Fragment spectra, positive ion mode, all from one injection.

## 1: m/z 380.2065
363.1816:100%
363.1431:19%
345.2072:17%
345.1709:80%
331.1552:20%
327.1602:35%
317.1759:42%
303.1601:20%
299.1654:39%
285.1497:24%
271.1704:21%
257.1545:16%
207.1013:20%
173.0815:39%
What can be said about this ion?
C20H30NO6+; most likely C20H26O6 as [M+NH4]+. No structure assigned. tR 462 s.
Peak formulas, by exact mass: 173.0815 = C8H13O4+; 207.1013 = C12H15O3+; 257.1545 = C17H21O2+; 271.1704 = C18H23O2+; 285.1497 = C18H21O3+ loss of C2H9NO3; 299.1654 = C19H23O3+ loss of CH7NO3; 303.1601 = C18H23O4+ loss of C2H7NO2; 317.1759 = C19H25O4+ loss of CH5NO2; 327.1602 = C20H23O4+ loss of 2 H2O + NH3; 331.1552 = C19H23O5+ loss of CH7NO; 345.1709 = C20H25O5+ loss of H2O + NH3; 363.1816 = C20H27O6+ loss of NH3

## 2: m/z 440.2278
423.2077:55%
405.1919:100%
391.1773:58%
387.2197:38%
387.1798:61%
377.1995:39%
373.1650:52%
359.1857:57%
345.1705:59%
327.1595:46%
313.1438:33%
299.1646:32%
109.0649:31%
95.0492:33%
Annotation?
C22H34NO8+; most likely C22H30O8 as [M+NH4]+. No structure assigned. tR 463 s.
Peak formulas, by exact mass: 95.0492 = C6H7O+; 109.0649 = C7H9O+; 299.1646 = C19H23O3+; 313.1438 = C19H21O4+; 327.1595 = C20H23O4+; 345.1705 = C20H25O5+ loss of C2H9NO3; 359.1857 = C21H27O5+ loss of CH7NO3; 373.1650 = C21H25O6+ loss of CH9NO2; 387.1798 = C22H27O6+ loss of 2 H2O + NH3; 405.1919 = C22H29O7+ loss of H2O + NH3

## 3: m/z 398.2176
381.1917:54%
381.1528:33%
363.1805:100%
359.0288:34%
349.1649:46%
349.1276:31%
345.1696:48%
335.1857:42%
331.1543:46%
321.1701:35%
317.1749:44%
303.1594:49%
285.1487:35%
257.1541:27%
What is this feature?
C20H32NO7+; most likely C20H28O7 as [M+NH4]+. No structure assigned. tR 463 s.
Peak formulas, by exact mass: 257.1541 = C17H21O2+; 285.1487 = C18H21O3+; 303.1594 = C18H23O4+ loss of C2H9NO3; 317.1749 = C19H25O4+ loss of CH7NO3; 321.1701 = C18H25O5+ loss of C2H7NO2; 331.1543 = C19H23O5+ loss of CH9NO2; 335.1857 = C19H27O5+ loss of CH5NO2; 345.1696 = C20H25O5+ loss of 2 H2O + NH3; 349.1649 = C19H25O6+ loss of CH7NO; 363.1805 = C20H27O6+ loss of H2O + NH3; 381.1917 = C20H29O7+ loss of NH3

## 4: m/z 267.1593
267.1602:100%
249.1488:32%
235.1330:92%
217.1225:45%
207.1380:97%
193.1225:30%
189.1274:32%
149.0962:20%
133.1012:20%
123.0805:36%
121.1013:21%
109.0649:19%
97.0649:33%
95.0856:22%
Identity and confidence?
Composition C15H23O4+; not identified further. tR 465 s.
Peak formulas, by exact mass: 95.0856 = C7H11+; 97.0649 = C6H9O+; 109.0649 = C7H9O+; 121.1013 = C9H13+; 123.0805 = C8H11O+; 133.1012 = C10H13+; 149.0962 = C10H13O+; 189.1274 = C13H17O+ loss of C2H6O3; 193.1225 = C12H17O2+ loss of C3H6O2; 207.1380 = C13H19O2+ loss of C2H4O2; 217.1225 = C14H17O2+ loss of CH6O2; 235.1330 = C14H19O3+ loss of CH4O; 249.1488 = C15H21O3+ loss of H2O; 267.1602 = precursor

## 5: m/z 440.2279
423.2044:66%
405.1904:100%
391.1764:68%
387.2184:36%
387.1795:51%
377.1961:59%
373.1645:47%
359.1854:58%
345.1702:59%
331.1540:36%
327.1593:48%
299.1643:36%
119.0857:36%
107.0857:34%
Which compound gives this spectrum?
C22H34NO8+; most likely C22H30O8 as [M+NH4]+. No structure assigned. tR 469 s.
Peak formulas, by exact mass: 107.0857 = C8H11+; 119.0857 = C9H11+; 299.1643 = C19H23O3+; 327.1593 = C20H23O4+; 331.1540 = C19H23O5+; 345.1702 = C20H25O5+ loss of C2H9NO3; 359.1854 = C21H27O5+ loss of CH7NO3; 373.1645 = C21H25O6+ loss of CH9NO2; 377.1961 = C21H29O6+ loss of CH5NO2; 387.1795 = C22H27O6+ loss of 2 H2O + NH3; 391.1764 = C21H27O7+ loss of CH7NO; 405.1904 = C22H29O7+ loss of H2O + NH3

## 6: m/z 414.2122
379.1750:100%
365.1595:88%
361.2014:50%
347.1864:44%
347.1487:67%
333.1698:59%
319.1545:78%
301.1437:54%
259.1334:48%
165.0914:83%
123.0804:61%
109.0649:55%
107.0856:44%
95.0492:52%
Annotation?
C20H32NO8+; most likely C20H28O8 as [M+NH4]+. No structure assigned. tR 471 s.
Peak formulas, by exact mass: 95.0492 = C6H7O+; 107.0856 = C8H11+; 109.0649 = C7H9O+; 123.0804 = C8H11O+; 165.0914 = C10H13O2+; 301.1437 = C18H21O4+; 319.1545 = C18H23O5+ loss of C2H9NO3; 333.1698 = C19H25O5+ loss of CH7NO3; 347.1487 = C19H23O6+ loss of CH9NO2; 365.1595 = C19H25O7+ loss of CH7NO; 379.1750 = C20H27O7+ loss of H2O + NH3

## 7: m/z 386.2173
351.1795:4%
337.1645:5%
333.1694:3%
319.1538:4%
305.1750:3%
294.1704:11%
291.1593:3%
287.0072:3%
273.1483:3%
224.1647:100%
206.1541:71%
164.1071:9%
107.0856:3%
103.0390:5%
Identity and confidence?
C19H32NO7+; most likely C19H31NO7 as [M+H]+. No structure assigned. tR 485 s.
Peak formulas, by exact mass: 103.0390 = C4H7O3+; 164.1071 = C10H14NO+; 206.1541 = C13H20NO+; 224.1647 = C13H22NO2+; 294.1704 = C16H24NO4+ loss of C3H8O3; 337.1645 = C18H25O6+ loss of CH7NO

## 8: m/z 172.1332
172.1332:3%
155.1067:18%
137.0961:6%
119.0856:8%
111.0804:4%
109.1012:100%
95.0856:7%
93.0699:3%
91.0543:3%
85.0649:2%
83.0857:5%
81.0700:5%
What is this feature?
C9H18NO2+; most likely C9H14O2 as [M+NH4]+. No structure assigned. tR 487 s.
Peak formulas, by exact mass: 81.0700 = C6H9+ loss of C3H9NO2; 83.0857 = C6H11+ loss of C3H7NO2; 95.0856 = C7H11+ loss of C2H7NO2; 109.1012 = C8H13+ loss of CH5NO2; 119.0856 = C9H11+ loss of 2 H2O + NH3; 137.0961 = C9H13O+ loss of H2O + NH3; 155.1067 = C9H15O2+ loss of NH3; 172.1332 = precursor

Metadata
Source given for the study: environmental samples
MS platform: Q Exactive
Preparation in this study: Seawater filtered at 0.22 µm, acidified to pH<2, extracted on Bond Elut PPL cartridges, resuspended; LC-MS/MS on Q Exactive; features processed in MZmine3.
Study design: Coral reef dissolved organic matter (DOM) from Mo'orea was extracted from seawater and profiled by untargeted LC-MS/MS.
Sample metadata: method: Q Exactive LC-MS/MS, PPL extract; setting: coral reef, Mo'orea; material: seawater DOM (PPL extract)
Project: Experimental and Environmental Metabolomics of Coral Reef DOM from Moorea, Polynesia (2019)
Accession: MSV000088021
